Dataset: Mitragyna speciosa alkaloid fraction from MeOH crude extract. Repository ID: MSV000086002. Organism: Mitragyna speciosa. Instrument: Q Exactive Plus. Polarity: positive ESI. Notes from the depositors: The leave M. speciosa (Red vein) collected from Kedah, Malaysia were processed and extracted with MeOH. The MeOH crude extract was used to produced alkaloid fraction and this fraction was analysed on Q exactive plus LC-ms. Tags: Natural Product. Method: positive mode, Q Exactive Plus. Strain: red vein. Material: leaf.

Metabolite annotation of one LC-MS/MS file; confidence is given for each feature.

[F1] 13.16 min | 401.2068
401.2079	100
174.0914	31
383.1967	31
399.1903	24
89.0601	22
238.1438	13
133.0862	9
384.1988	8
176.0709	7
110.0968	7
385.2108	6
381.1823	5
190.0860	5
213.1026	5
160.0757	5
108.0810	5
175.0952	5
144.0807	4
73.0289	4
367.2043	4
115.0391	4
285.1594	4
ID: Ion formula C22H29N2O5+; adduct and structure open. Likely class: Corynanthean-type alkaloids. May be an in-source fragment. (p = 0.99)

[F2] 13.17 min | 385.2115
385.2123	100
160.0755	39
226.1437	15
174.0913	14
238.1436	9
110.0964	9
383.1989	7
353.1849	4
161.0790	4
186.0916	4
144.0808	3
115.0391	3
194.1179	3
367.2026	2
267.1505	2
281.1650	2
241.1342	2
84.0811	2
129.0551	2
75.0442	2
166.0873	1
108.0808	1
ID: Ion formula C22H29N2O4+; adduct and structure open. Likely class: Corynanthean-type alkaloids. (p = 1.00)

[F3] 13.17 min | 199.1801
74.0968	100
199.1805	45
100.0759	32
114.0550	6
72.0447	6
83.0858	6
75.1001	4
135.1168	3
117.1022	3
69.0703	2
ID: C11H23N2O+; most likely C11H22N2O as [M+H]+. No structure assigned. (p = 0.94).
Chance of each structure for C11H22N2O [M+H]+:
3-cyclohexyl-1,1-diethylurea, CCN(CC)C(=O)NC1CCCCC1: 0.20
not listed: 0.80

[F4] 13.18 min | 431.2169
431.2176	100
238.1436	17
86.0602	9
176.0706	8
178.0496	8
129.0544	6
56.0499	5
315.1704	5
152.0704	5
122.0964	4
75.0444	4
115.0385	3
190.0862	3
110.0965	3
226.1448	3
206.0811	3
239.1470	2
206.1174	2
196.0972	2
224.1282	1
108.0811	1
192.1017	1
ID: C23H31N2O6+; most likely C23H30N2O6 as [M+H]+. No structure assigned. (p = 0.92)

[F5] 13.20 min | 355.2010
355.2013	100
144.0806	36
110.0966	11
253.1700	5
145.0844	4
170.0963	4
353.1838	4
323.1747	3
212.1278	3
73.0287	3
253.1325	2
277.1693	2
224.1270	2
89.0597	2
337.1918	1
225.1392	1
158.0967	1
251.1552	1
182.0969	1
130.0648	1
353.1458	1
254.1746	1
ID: Ion formula C21H27N2O3+; adduct and structure open. (p = 1.00)
